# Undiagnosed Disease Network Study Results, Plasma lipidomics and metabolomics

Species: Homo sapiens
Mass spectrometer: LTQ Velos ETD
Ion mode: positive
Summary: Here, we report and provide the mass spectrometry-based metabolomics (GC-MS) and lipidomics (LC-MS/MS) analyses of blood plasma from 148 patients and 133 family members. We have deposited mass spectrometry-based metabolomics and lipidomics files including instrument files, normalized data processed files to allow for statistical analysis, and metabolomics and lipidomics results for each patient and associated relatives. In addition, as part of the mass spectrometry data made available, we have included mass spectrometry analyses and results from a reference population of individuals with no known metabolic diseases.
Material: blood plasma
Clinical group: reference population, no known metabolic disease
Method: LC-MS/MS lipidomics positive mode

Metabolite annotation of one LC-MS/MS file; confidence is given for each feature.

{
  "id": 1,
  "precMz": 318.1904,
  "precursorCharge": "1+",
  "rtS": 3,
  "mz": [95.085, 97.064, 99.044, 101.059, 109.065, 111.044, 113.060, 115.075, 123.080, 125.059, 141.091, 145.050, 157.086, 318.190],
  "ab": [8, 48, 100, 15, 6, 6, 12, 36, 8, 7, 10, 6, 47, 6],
  "annotation": ["C7H11+", "C6H9O+", "C5H7O2+", "C5H9O2+", "C7H9O+", "C6H7O2+", "C6H9O2+", "C6H11O2+", "C8H11O+", "C7H9O2+", "C8H13O2+", "C6H9O4+", "C8H13O3+", "C15H28NO6+ precursor"]
}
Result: The ion is C15H28NO6+.

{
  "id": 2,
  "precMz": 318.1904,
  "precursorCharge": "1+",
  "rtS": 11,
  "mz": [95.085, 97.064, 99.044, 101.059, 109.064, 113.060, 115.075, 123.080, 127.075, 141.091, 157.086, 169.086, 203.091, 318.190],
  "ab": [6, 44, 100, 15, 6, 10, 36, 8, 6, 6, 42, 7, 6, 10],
  "annotation": ["C7H11+", "C6H9O+", "C5H7O2+", "C5H9O2+", "C7H9O+", "C6H9O2+", "C6H11O2+", "C8H11O+", "C7H11O2+", "C8H13O2+", "C8H13O3+", "C9H13O3+", "C9H15O5+", "C15H28NO6+ precursor"]
}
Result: Ion C15H28NO6+, likely [M+NH4]+ of C15H24O6; structure open.

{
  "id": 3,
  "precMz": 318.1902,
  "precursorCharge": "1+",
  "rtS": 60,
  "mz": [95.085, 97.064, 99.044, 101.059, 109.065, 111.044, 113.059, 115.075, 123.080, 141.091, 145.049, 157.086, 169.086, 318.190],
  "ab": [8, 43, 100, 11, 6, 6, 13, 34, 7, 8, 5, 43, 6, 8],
  "annotation": ["C7H11+", "C6H9O+", "C5H7O2+", "C5H9O2+", "C7H9O+", "C6H7O2+", "C6H9O2+", "C6H11O2+", "C8H11O+", "C8H13O2+", "C6H9O4+", "C8H13O3+", "C9H13O3+", "C15H28NO6+ precursor"]
}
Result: The ion is C15H28NO6+.

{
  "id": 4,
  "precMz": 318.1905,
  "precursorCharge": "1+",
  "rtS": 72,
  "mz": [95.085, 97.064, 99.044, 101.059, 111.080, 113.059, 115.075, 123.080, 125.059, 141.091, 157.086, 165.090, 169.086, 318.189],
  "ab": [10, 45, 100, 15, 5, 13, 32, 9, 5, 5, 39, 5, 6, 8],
  "annotation": ["C7H11+", "C6H9O+", "C5H7O2+", "C5H9O2+", "C7H11O+", "C6H9O2+", "C6H11O2+", "C8H11O+", "C7H9O2+", "C8H13O2+", "C8H13O3+", "C10H13O2+", "C9H13O3+", "C15H28NO6+ precursor"]
}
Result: Ion C15H28NO6+, likely [M+NH4]+ of C15H24O6; structure open.

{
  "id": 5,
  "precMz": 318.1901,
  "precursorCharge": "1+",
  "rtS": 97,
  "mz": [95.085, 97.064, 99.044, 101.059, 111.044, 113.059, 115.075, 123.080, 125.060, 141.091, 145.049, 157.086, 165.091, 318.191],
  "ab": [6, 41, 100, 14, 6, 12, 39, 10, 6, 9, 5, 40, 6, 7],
  "annotation": ["C7H11+", "C6H9O+", "C5H7O2+", "C5H9O2+", "C6H7O2+", "C6H9O2+", "C6H11O2+", "C8H11O+", "C7H9O2+", "C8H13O2+", "C6H9O4+", "C8H13O3+", "C10H13O2+", "C15H28NO6+ precursor"]
}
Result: The ion is C15H28NO6+.

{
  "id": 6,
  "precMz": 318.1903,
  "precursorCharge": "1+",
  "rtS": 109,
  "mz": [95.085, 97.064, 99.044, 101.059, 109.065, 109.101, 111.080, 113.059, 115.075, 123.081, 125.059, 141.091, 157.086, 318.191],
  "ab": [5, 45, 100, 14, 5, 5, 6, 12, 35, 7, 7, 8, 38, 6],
  "annotation": ["C7H11+", "C6H9O+", "C5H7O2+", "C5H9O2+", "C7H9O+", "C8H13+", "C7H11O+", "C6H9O2+", "C6H11O2+", "C8H11O+", "C7H9O2+", "C8H13O2+", "C8H13O3+", "C15H28NO6+ precursor"]
}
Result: The ion is C15H28NO6+.

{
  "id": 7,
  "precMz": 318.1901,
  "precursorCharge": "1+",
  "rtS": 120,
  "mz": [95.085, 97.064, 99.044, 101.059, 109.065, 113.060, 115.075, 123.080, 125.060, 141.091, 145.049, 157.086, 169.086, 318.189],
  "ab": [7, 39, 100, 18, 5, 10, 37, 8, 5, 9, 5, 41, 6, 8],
  "annotation": ["C7H11+", "C6H9O+", "C5H7O2+", "C5H9O2+", "C7H9O+", "C6H9O2+", "C6H11O2+", "C8H11O+", "C7H9O2+", "C8H13O2+", "C6H9O4+", "C8H13O3+", "C9H13O3+", "C15H28NO6+ precursor"]
}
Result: The ion is C15H28NO6+.

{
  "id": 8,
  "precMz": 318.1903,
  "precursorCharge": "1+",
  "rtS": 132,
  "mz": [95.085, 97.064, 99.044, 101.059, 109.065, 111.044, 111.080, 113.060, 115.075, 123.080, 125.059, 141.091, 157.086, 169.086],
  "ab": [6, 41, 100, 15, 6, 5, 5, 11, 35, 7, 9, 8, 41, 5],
  "annotation": ["C7H11+", "C6H9O+", "C5H7O2+", "C5H9O2+", "C7H9O+", "C6H7O2+", "C7H11O+", "C6H9O2+", "C6H11O2+", "C8H11O+", "C7H9O2+", "C8H13O2+", "C8H13O3+", "C9H13O3+"]
}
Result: Ion C15H28NO6+, likely [M+NH4]+ of C15H24O6; structure open.

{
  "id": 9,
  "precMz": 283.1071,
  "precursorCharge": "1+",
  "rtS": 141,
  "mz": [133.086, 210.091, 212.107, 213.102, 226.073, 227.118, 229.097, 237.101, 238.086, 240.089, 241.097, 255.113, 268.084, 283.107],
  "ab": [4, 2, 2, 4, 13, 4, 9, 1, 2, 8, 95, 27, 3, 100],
  "annotation": ["", "", "", "C13H13N2O+ (loss of C3H2O2)", "C13H10N2O2+•", "C14H15N2O+ (loss of C2O2)", "C13H13N2O2+ (loss of C3H2O)", "", "", "", "C14H13N2O2+ (loss of C2H2O)", "C15H15N2O2+ (loss of CO)", "", "C16H15N2O3+ precursor"]
}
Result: Ion formula probably C16H15N2O3+. May be an in-source fragment.

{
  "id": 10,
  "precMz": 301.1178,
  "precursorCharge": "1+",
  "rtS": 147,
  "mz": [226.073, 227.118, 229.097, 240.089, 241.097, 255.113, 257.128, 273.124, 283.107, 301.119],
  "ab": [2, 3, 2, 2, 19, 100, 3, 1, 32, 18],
  "annotation": ["", "", "", "", "C14H13N2O2+ (loss of C2H4O2)", "C15H15N2O2+ (loss of CH2O2)", "", "", "C16H15N2O3+ (loss of H2O)", "C16H17N2O4+ precursor"]
}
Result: The ion is C16H17N2O4+.

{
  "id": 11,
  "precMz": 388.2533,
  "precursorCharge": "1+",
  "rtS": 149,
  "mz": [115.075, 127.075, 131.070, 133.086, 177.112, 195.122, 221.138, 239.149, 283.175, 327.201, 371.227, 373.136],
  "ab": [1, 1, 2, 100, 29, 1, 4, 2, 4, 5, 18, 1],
  "annotation": ["", "", "", "C6H13O3+ (piece *CCOCCOCCO)", "C8H17O4+ (piece *CCOCCOCCOCCO)", "", "", "", "", "C14H31O8+ (piece *OCCOCCOCCOCCOCCOCCOCCO)", "C16H35O9+ (loss of NH3)", ""]
}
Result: [M+NH4]+ of C16H34O9: Octaethylene glycol, OCCOCCOCCOCCOCCOCCOCCOCCO. Class: Organooxygen compounds.
Possible structures for C16H34O9 [M+NH4]+ (probability): Octaethylene glycol, OCCOCCOCCOCCOCCOCCOCCOCCO (0.92) | none of these (0.08)

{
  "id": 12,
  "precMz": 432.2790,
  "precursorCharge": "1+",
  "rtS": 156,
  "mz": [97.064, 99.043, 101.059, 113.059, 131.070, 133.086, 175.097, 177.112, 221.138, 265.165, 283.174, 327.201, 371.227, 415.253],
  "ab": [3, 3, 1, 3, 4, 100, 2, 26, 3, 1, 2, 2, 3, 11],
  "annotation": ["", "", "", "", "", "C6H13O3+ (piece *CCOCCOCCO)", "", "C8H17O4+ (piece *CCOCCOCCOCCO)", "", "", "", "", "", "C18H39O10+ (loss of NH3)"]
}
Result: [M+NH4]+ of C18H38O10: Nonaethylene glycol, OCCOCCOCCOCCOCCOCCOCCOCCOCCO. Class: Organooxygen compounds.
Possible structures for C18H38O10 [M+NH4]+ (probability): Nonaethylene glycol, OCCOCCOCCOCCOCCOCCOCCOCCOCCO (0.92) | none of these (0.08)

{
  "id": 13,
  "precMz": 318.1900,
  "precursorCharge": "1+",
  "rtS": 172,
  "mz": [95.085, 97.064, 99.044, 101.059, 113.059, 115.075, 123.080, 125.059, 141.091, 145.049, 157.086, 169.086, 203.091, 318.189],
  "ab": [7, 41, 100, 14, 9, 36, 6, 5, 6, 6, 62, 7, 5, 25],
  "annotation": ["C7H11+", "C6H9O+", "C5H7O2+", "C5H9O2+", "C6H9O2+", "C6H11O2+", "C8H11O+", "C7H9O2+", "C8H13O2+", "C6H9O4+", "C8H13O3+", "C9H13O3+", "C9H15O5+", "C15H28NO6+ precursor"]
}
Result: The ion is C15H28NO6+.

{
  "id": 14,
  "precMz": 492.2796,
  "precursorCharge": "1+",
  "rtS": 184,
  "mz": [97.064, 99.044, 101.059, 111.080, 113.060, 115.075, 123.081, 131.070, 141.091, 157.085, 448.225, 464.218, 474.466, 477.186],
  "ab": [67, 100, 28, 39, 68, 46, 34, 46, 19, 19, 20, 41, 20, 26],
  "annotation": ["C6H9O+", "C5H7O2+", "C5H9O2+", "C7H11O+", "C6H9O2+", "C6H11O2+", "C8H11O+", "C6H11O3+", "C8H13O2+", "C8H13O3+", "", "", "", ""]
}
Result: The ion is C23H42NO10+.

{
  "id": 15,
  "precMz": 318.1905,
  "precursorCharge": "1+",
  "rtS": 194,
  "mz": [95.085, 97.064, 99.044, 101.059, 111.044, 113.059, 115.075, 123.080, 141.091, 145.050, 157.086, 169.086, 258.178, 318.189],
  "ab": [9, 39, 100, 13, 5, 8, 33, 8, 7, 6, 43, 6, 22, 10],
  "annotation": ["C7H11+", "C6H9O+", "C5H7O2+", "C5H9O2+", "C6H7O2+", "C6H9O2+", "C6H11O2+", "C8H11O+", "C8H13O2+", "C6H9O4+", "C8H13O3+", "C9H13O3+", "", "C15H28NO6+ precursor"]
}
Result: The ion is C15H28NO6+.

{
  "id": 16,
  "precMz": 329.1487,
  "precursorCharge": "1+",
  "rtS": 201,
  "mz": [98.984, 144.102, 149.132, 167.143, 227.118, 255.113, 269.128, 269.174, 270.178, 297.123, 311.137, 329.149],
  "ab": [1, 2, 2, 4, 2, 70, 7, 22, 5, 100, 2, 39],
  "annotation": ["", "", "", "", "", "C15H15N2O2+ (loss of C3H6O2)", "C16H17N2O2+ (loss of C2H4O2)", "", "", "C17H17N2O3+ (loss of CH4O)", "", "C18H21N2O4+ precursor"]
}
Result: Ion C18H21N2O4+, likely [M+H]+ of C18H20N2O4; structure open.
Possible structures for C18H20N2O4 [M+H]+ (probability): C=CC1=C(C)C(=O)NC1=Cc1[nH]c(C=O)c(CCC(=O)OC)c1C (0.07) | CCC1=C2CCc3c([nH]c(C=O)c3CCC(=O)OC)C=C2NC1=O (0.07) | C=CC1=C(C)C(=Cc2[nH]c(C=O)c(CCC(=O)OC)c2C)NC1=O (0.07) | none of these (0.79)

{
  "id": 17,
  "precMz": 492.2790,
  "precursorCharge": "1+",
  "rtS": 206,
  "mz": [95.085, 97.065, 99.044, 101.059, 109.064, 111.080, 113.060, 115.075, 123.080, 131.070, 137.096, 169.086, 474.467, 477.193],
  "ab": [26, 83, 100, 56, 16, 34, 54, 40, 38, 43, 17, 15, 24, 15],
  "annotation": ["C7H11+", "C6H9O+", "C5H7O2+", "C5H9O2+", "C7H9O+", "C7H11O+", "C6H9O2+", "C6H11O2+", "C8H11O+", "C6H11O3+", "C9H13O+", "C9H13O3+", "", ""]
}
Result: The ion is C23H42NO10+.

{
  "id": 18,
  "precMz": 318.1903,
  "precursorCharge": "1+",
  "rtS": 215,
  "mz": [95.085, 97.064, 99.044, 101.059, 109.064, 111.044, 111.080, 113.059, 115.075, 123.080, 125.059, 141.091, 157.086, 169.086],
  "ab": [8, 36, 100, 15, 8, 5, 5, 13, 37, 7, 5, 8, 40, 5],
  "annotation": ["C7H11+", "C6H9O+", "C5H7O2+", "C5H9O2+", "C7H9O+", "C6H7O2+", "C7H11O+", "C6H9O2+", "C6H11O2+", "C8H11O+", "C7H9O2+", "C8H13O2+", "C8H13O3+", "C9H13O3+"]
}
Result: Ion C15H28NO6+, likely [M+NH4]+ of C15H24O6; structure open.

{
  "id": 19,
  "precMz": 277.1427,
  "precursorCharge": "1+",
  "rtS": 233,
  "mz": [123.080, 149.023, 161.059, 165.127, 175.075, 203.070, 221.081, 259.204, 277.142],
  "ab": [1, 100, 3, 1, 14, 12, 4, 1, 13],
  "annotation": ["", "C8H5O3+", "", "", "C11H11O2+", "C12H11O3+ (loss of C4H10O)", "C12H13O4+ (loss of C4H8)", "", "C16H21O4+ precursor"]
}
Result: Ion C16H21O4+, likely [M+H]+ of C16H20O4; structure open.

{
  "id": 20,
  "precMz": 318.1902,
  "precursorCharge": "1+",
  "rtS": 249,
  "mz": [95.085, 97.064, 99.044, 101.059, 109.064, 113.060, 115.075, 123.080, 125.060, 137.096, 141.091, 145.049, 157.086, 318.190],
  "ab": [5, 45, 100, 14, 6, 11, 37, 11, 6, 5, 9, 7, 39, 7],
  "annotation": ["C7H11+", "C6H9O+", "C5H7O2+", "C5H9O2+", "C7H9O+", "C6H9O2+", "C6H11O2+", "C8H11O+", "C7H9O2+", "C9H13O+", "C8H13O2+", "C6H9O4+", "C8H13O3+", "C15H28NO6+ precursor"]
}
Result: Ion C15H28NO6+, likely [M+NH4]+ of C15H24O6; structure open.

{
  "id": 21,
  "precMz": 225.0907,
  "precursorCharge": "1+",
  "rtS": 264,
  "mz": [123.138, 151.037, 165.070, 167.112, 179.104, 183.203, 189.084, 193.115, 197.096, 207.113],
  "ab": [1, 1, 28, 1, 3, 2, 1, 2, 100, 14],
  "annotation": ["", "", "C13H9+ (loss of C2H4O2)", "", "", "", "", "", "C14H13O+ (loss of CO)", ""]
}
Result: The ion is C15H13O2+.

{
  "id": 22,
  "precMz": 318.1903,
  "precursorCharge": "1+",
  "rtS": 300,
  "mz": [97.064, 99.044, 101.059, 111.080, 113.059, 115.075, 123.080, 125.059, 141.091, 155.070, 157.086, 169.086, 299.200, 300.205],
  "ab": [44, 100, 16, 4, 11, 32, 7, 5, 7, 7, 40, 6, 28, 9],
  "annotation": ["C6H9O+", "C5H7O2+", "C5H9O2+", "C7H11O+", "C6H9O2+", "C6H11O2+", "C8H11O+", "C7H9O2+", "C8H13O2+", "C8H11O3+", "C8H13O3+", "C9H13O3+", "", ""]
}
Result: Ion C15H28NO6+, likely [M+NH4]+ of C15H24O6; structure open.

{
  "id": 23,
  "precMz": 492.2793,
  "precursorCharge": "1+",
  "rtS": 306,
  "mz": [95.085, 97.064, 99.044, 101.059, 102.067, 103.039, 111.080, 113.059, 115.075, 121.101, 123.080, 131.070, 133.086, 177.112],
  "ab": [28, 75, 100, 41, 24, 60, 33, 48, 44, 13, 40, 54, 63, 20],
  "annotation": ["C7H11+", "C6H9O+", "C5H7O2+", "C5H9O2+", "", "C4H7O3+", "C7H11O+", "C6H9O2+", "C6H11O2+", "C9H13+", "C8H11O+", "C6H11O3+", "C6H13O3+", "C8H17O4+"]
}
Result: The ion is C23H42NO10+.

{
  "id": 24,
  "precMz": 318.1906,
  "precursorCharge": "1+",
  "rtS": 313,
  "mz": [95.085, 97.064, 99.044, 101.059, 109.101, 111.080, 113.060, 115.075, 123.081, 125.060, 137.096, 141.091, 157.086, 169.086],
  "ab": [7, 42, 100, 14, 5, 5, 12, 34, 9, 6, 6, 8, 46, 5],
  "annotation": ["C7H11+", "C6H9O+", "C5H7O2+", "C5H9O2+", "C8H13+", "C7H11O+", "C6H9O2+", "C6H11O2+", "C8H11O+", "C7H9O2+", "C9H13O+", "C8H13O2+", "C8H13O3+", "C9H13O3+"]
}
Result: Ion C15H28NO6+, likely [M+NH4]+ of C15H24O6; structure open.

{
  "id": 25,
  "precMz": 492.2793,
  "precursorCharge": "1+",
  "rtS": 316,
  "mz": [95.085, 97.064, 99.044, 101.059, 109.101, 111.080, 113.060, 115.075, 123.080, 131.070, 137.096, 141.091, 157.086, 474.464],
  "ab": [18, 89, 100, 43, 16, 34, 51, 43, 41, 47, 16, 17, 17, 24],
  "annotation": ["C7H11+", "C6H9O+", "C5H7O2+", "C5H9O2+", "C8H13+", "C7H11O+", "C6H9O2+", "C6H11O2+", "C8H11O+", "C6H11O3+", "C9H13O+", "C8H13O2+", "C8H13O3+", ""]
}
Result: The ion is C23H42NO10+.

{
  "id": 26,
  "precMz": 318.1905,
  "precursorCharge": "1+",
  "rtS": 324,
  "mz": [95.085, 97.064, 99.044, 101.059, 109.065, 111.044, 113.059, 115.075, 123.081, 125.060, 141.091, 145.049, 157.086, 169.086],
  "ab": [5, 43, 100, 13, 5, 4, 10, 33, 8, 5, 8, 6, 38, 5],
  "annotation": ["C7H11+", "C6H9O+", "C5H7O2+", "C5H9O2+", "C7H9O+", "C6H7O2+", "C6H9O2+", "C6H11O2+", "C8H11O+", "C7H9O2+", "C8H13O2+", "C6H9O4+", "C8H13O3+", "C9H13O3+"]
}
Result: The ion is C15H28NO6+.

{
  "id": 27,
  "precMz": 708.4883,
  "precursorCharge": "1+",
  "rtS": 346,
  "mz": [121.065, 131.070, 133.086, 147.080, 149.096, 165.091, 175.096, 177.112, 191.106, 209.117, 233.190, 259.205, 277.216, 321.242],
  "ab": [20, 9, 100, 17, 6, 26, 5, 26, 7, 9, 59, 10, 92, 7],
  "annotation": ["C8H9O+", "C6H11O3+", "C6H13O3+", "C10H11O+", "C10H13O+", "C10H13O2+", "C8H15O4+", "C8H17O4+", "C12H15O2+", "C12H17O3+", "C16H25O+", "C18H27O+", "C18H29O2+", "C20H33O3+"]
}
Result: Ion C36H70NO12+, likely [M+NH4]+ of C36H66O12; structure open.
Possible structures for C36H66O12 [M+NH4]+ (probability): Octoxynol-11, CC(C)(C)CC(C)(C)c1ccc(OCCOCCOCCOCCOCCOCCOCCOCCOCCOCCOCCO)cc1 (0.44) | CCCCCCCCc1ccc(OCCOCCOCCOCCOCCOCCOCCOCCOCCOCCOCCO)cc1 (0.20) | none of these (0.36)

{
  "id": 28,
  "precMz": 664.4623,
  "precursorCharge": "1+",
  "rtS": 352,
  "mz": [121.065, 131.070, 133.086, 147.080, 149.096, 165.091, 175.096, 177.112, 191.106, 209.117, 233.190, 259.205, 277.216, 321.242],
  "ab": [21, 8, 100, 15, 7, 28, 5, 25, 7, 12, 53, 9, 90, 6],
  "annotation": ["C8H9O+", "C6H11O3+", "C6H13O3+", "C10H11O+", "C10H13O+", "C10H13O2+", "C8H15O4+", "C8H17O4+", "C12H15O2+", "C12H17O3+", "C16H25O+", "C18H27O+", "C18H29O2+", "C20H33O3+"]
}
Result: Ion C34H66NO11+, likely [M+NH4]+ of C34H62O11; structure open. Class: Benzene and substituted derivatives.
Possible structures for C34H62O11 [M+NH4]+ (probability): Oxtoxynol-10, CC(C)(C)CC(C)(C)c1ccc(OCCOCCOCCOCCOCCOCCOCCOCCOCCOCCO)cc1 (0.47) | CCCCCCCCc1ccc(OCCOCCOCCOCCOCCOCCOCCOCCOCCOCCO)cc1 (0.09) | CCCCCC(C)(C)c1ccc(OCCOCCOCCOCCOCCOCCOCCOCCOCCOCCO)cc1 (0.03) | none of these (0.41)

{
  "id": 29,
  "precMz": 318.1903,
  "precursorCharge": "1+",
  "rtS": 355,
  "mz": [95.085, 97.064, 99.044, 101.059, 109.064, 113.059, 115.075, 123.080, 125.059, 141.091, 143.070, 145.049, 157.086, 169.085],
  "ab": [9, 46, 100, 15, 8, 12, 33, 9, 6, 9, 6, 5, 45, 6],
  "annotation": ["C7H11+", "C6H9O+", "C5H7O2+", "C5H9O2+", "C7H9O+", "C6H9O2+", "C6H11O2+", "C8H11O+", "C7H9O2+", "C8H13O2+", "C7H11O3+", "C6H9O4+", "C8H13O3+", "C9H13O3+"]
}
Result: The ion is C15H28NO6+.

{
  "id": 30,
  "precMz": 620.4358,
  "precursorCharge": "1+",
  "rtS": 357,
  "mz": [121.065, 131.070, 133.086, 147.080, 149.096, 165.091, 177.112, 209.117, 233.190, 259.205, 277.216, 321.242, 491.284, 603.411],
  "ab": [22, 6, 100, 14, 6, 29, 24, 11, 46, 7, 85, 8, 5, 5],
  "annotation": ["C8H9O+", "C6H11O3+", "C6H13O3+", "C10H11O+", "C10H13O+", "C10H13O2+", "C8H17O4+", "C12H17O3+", "C16H25O+", "C18H27O+", "C18H29O2+", "C20H33O3+", "C24H43O10+", "C32H59O10+ (loss of NH3)"]
}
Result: Ion C32H62NO10+, likely [M+NH4]+ of C32H58O10; structure open. Class: Benzene and substituted derivatives.
Possible structures for C32H58O10 [M+NH4]+ (probability): Igepal CA, CC(C)(C)CC(C)(C)c1ccc(OCCOCCOCCOCCOCCOCCOCCOCCOCCO)cc1 (0.44) | CCCCCCCCc1ccc(OCCOCCOCCOCCOCCOCCOCCOCCOCCO)cc1 (0.14) | none of these (0.42)
